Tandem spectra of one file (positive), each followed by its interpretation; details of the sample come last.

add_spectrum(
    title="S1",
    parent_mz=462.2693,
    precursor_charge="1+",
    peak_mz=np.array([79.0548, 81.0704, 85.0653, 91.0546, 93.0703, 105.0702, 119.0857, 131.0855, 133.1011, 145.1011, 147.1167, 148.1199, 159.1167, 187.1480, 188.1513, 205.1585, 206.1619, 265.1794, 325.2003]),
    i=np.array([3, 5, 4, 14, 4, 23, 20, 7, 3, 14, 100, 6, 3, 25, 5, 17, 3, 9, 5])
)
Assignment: C22H40NO9+; most likely C22H36O9 as [M+NH4]+. No structure assigned. Estimated probability 0.99. RT = 274 s

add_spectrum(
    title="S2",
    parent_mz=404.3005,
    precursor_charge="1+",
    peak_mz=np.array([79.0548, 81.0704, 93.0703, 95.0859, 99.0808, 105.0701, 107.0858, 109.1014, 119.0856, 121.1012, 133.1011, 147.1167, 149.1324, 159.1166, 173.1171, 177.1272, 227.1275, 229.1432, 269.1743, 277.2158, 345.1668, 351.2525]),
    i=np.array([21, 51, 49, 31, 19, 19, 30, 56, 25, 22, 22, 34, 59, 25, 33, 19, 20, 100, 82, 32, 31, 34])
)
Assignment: Fragments: 229.1432 C12H21O4+, 149.1324 C11H17+. C21H42NO6+; most likely C21H38O6 as [M+NH4]+. No structure assigned. Estimated probability 0.92. RT = 274 s

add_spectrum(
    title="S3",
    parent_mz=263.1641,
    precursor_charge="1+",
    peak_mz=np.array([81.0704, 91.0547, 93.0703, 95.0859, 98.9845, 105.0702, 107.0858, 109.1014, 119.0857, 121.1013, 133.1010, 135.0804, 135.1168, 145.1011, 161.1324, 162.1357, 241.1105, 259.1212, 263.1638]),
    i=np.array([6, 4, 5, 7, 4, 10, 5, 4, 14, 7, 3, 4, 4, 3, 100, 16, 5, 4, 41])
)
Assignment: Peaks explained: 161.1324 C12H17+, 121.1013 C9H13+, 119.0857 C9H11+, 105.0702 C8H9+, 95.0859 C7H11+, 81.0704 C6H9+. The ion is C16H23O3+. Estimated probability 0.99. RT = 269 s

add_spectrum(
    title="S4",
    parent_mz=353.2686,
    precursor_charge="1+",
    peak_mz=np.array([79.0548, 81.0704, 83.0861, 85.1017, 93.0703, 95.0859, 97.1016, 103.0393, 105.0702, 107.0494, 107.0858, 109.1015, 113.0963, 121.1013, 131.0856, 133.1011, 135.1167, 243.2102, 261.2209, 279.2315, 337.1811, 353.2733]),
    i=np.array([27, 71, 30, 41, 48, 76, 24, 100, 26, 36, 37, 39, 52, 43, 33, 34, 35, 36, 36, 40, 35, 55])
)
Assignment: The ion is C21H37O4+. Estimated probability 1.00. RT = 269 s

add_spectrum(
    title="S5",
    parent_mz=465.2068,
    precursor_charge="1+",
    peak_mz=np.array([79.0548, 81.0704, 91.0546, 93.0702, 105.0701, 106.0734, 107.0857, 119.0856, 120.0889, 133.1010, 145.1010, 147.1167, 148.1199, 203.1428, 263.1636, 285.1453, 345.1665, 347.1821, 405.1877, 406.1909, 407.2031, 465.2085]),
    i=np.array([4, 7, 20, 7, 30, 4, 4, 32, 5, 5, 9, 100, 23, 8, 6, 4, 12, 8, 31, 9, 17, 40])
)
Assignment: C22H34NaO9+; most likely C22H34O9 as [M+Na]+. No structure assigned. Estimated probability 0.95. RT = 270 s

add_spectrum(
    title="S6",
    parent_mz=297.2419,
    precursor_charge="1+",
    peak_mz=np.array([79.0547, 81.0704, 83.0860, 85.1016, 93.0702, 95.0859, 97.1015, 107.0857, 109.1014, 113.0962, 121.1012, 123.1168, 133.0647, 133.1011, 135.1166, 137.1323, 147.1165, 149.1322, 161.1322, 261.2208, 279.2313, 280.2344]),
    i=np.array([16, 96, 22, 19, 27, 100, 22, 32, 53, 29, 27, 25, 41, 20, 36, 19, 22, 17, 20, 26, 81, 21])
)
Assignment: The ion is C18H33O3+. Estimated probability 1.00. RT = 271 s

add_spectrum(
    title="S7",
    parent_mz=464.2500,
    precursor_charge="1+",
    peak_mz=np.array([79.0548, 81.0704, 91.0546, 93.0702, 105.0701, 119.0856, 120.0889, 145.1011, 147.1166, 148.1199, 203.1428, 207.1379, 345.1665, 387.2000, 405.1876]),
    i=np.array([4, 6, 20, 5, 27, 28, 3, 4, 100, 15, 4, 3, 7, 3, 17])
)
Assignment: C21H38NO10+; most likely C21H34O10 as [M+NH4]+. No structure assigned. Estimated probability 0.92. RT = 270 s

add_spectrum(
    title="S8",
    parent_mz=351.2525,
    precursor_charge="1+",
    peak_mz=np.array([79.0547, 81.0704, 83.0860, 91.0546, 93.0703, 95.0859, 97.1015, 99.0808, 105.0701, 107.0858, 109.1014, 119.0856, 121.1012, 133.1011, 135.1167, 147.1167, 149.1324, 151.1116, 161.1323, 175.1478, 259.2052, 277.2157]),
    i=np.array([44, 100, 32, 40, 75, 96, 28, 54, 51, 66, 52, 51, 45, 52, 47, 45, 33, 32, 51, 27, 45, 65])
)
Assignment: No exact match. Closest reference: FA 18:3;O ([M+H]+ 295.2268), shifted by +56.0262 (+C3H4O). Formula C21H34O4, [M+H]+. Treat the relationship as a lead only. Co-elutes with S2, which gives this ion as a fragment: possibly formed in the source. RT = 272 s

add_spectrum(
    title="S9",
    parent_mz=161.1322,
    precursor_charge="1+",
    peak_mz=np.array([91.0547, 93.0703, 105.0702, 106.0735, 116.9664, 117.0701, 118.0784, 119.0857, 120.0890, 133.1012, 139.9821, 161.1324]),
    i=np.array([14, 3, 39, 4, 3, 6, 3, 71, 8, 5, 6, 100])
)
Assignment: The ion is C12H17+. Class: Benzene and substituted derivatives. Estimated probability 1.00. RT = 269 s.
Candidates, with the chance of each: 0.20 1-[4-(2-methylpropyl)phenyl]ethan-1-ol, CC(C)Cc1ccc(C(C)O)cc1 as [M+H-H2O]+ | 0.03 1-ethenyl-4-(2-methylpropyl)benzene, C=Cc1ccc(CC(C)C)cc1 as [M+H]+ | 0.77 other

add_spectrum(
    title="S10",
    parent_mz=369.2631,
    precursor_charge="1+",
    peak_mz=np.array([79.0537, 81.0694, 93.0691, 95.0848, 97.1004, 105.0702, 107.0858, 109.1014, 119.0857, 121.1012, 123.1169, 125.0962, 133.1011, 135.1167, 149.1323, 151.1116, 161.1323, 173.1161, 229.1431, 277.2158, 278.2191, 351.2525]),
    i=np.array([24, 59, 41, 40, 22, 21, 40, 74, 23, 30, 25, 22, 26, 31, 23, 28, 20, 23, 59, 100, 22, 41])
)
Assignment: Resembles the [M+H]+ spectrum of MG 18:2 (m/z 355.2843); the precursor differs by +O -H2. Likely C21H36O5, observed as [M+H]+. Treat the relationship as a lead only. RT = 273 s

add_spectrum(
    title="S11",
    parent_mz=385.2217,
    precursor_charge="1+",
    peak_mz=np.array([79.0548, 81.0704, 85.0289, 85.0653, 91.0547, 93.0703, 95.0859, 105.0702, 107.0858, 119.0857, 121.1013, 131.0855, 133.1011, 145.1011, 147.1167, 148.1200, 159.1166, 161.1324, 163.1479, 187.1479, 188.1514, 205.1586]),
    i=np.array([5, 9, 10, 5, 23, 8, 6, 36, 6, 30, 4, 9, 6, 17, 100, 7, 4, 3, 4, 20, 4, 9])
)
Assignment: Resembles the [M+H-H2O]+ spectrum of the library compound (CC(=O)CCC1=C(C)C(OC2OC(CO)C(O)C(O)C2O)C(O)CC1(C)C, m/z 371.2064); the precursor differs by +CH2. That gives C20H33O7+. Likely change: one more CH2 (methylated form or homolog). Treat the relationship as a lead only. RT = 275 s

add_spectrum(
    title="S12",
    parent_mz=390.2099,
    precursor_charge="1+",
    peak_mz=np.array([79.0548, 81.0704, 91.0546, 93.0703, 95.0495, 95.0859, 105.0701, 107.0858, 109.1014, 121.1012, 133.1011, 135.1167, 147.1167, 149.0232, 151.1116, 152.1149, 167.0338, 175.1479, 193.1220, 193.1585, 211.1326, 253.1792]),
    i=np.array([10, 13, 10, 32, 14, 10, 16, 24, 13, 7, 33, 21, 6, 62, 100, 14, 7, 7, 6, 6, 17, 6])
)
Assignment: C18H32NO8+; most likely C18H28O8 as [M+NH4]+. No structure assigned. Class: Carboxylic acids and derivatives. Estimated probability 0.96. RT = 271 s

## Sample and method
Source: Homo sapiens
Mass spectrometer: Q Exactive
Preparation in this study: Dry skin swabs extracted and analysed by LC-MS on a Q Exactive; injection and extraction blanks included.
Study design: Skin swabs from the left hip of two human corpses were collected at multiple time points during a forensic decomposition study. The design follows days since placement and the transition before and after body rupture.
Clinical group: post rupture
Time: 10 days since placement
Material: skin swab, left hip (dry swab)
Dataset: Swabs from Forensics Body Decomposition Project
